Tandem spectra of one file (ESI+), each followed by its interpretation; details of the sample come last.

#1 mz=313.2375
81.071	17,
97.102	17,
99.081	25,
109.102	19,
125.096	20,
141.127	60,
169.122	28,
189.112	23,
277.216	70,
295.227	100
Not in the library, but it fragments like FA 18:2;O offset by +15.9949 = +O. That gives C18H32O4 ([M+H]+). Treat the relationship as a lead only. Retention time: 7.0 min.
Peak assignments: m/z 81.071 C6H9+ | m/z 97.102 C7H13+ | m/z 99.081 C6H11O+ | m/z 109.102 C8H13+ | m/z 125.096 C8H13O+ | m/z 169.122 C10H17O2+ | m/z 277.216 C18H29O2+ | m/z 295.227 C18H31O3+

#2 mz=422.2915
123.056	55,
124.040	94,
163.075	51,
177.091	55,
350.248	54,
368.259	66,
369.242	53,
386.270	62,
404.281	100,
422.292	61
Formula only (level 4): ion C24H40NO5+; adduct uncertain. Retention time: 7.0 min.
Peak assignments: m/z 124.040 C6H6NO2+ | m/z 163.075 C10H11O2+ | m/z 177.091 C11H13O2+ | m/z 350.248 C24H32NO+ | m/z 368.259 C24H34NO2+ | m/z 369.242 C24H33O3+ | m/z 386.270 C24H36NO3+ | m/z 404.281 C24H38NO4+ | m/z 422.292 C24H40NO5+ precursor

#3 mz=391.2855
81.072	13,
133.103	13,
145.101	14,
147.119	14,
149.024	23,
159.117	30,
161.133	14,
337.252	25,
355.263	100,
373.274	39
Ion C24H39O4+, likely [M+H]+ of C24H38O4; structure open. Class: Steroids and steroid derivatives. Confidence 0.80. Retention time: 7.1 min.
Peak assignments: m/z 145.101 C11H13+ | m/z 149.024 C8H5O3+ | m/z 159.117 C12H15+ | m/z 161.133 C12H17+ | m/z 337.252 C24H33O+ | m/z 355.263 C24H35O2+ | m/z 373.274 C24H37O3+
Candidates for C24H38O4 [M+H]+, with the chance of each: CC(CCC(=O)O)C1CCC2C3CC(=O)C4CC(O)CCC4(C)C3CCC12C 0.09 | 3beta,7beta-Dihydroxychol-5-en-24-oic Acid, CC(CCC(=O)O)C1CCC2C3C(O)C=C4CC(O)CCC4(C)C3CCC12C 0.05 | other 0.86

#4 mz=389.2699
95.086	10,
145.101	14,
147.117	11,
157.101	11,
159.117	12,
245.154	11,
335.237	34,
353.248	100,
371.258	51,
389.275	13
Composition C24H37O4+; not identified further. Confidence 1.00. Retention time: 7.1 min.
Peak assignments: m/z 95.086 C7H11+ | m/z 145.101 C11H13+ | m/z 147.117 C11H15+ | m/z 157.101 C12H13+ | m/z 159.117 C12H15+ | m/z 245.154 C16H21O2+ | m/z 335.237 C24H31O+ | m/z 353.248 C24H33O2+ | m/z 371.258 C24H35O3+

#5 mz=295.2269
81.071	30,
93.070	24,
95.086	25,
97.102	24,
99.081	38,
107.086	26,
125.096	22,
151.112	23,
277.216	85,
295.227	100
Composition C18H31O3+; not identified further. Confidence 1.00. Retention time: 7.1 min.
Peak assignments: m/z 81.071 C6H9+ | m/z 93.070 C7H9+ | m/z 95.086 C7H11+ | m/z 97.102 C7H13+ | m/z 99.081 C6H11O+ | m/z 107.086 C8H11+ | m/z 125.096 C8H13O+ | m/z 151.112 C10H15O+ | m/z 277.216 C18H29O2+ | m/z 295.227 C18H31O3+ precursor

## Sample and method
Source: Mus musculus
MS platform: Q Exactive
Preparation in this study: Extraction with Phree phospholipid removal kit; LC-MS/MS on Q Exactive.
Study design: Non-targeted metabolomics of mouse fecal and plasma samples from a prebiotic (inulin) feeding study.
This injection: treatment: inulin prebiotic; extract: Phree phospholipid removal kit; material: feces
Data set: Plasma and Fecal Samples
Keywords: metabolomics, plasma
MassIVE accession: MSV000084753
